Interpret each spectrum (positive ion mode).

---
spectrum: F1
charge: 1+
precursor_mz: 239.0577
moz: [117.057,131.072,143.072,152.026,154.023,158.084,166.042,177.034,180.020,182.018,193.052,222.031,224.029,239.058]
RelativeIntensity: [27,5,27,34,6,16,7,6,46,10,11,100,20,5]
annotation: ["C8H7N+•",null,"C10H9N+•","C8H7ClN+ loss of C3H5NO2",null,"C10H10N2+•","C9H9ClN+ loss of C2H3NO2",null,"C9H7ClNO+ loss of C2H5NO",null,"C10H10ClN2+ loss of CH2O2","C11H9ClNO2+ loss of NH3",null,"C11H12ClN2O2+ precursor"]
Assignment: C11H12ClN2O2+; most likely C11H11ClN2O2 as [M+H]+. No structure assigned. Confidence 0.99. Retention 211 s.
Ranked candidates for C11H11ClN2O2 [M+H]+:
- NC(Cc1c[nH]c2c(Cl)cccc12)C(=O)O 0.15
- NC(Cc1c[nH]c2cc(Cl)ccc12)C(=O)O 0.10
- 5-chloro-dl-tryptophan, NC(Cc1c[nH]c2ccc(Cl)cc12)C(=O)O 0.04
- 2-amino-3-(4-chloro-1H-indol-3-yl)propanoic acid, NC(Cc1c[nH]c2cccc(Cl)c12)C(=O)O 0.03
- none of these 0.68

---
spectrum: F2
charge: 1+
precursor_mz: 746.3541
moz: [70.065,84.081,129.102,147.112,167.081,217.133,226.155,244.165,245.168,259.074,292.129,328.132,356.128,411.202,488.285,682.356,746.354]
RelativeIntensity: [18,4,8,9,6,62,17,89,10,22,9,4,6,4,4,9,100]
annotation: ["C4H8N+","C5H10N+","C6H13N2O+","C6H15N2O2+","C8H11N2O2+","C13H17N2O+","C11H20N3O2+","C11H22N3O3+",null,null,null,null,null,null,null,null,"C35H52N7O9S+ precursor"]
Assignment: C35H52N7O9S+; most likely C35H51N7O9S as [M+H]+. No structure assigned. Confidence 0.93. Retention 239 s.
Ranked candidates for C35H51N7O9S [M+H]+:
- CS(=O)CCC(NC(=O)C1CCC(=O)N1)C(=O)N1CCCC1C(=O)NC(Cc1ccccc1)C(=O)N1CCCC1C(=O)NC(CCCCN)C(=O)O (in silico) 0.21
- none of these 0.79

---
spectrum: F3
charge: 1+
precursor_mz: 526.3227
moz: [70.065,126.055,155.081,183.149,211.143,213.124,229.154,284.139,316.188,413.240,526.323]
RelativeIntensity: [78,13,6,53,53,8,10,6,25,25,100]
annotation: ["C4H8N+","C6H8NO2+","C7H11N2O2+","C10H19N2O+","C11H19N2O2+","C13H15N3+•","C11H21N2O3+","C16H18N3O2+",null,null,"C25H44N5O7+ precursor"]
Assignment: C25H44N5O7+; most likely C25H43N5O7 as [M+H]+. No structure assigned. Class: Polypeptides. Confidence 0.99. Retention 245 s.

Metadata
Sample origin: Burkholderia ambifaria
Mass spectrometer: impact II
Preparation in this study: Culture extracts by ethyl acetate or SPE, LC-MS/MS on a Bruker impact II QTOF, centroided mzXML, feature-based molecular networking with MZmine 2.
Run details: medium: LB; extract: solid-phase extraction; strain: HI4274; time: 48 h
Data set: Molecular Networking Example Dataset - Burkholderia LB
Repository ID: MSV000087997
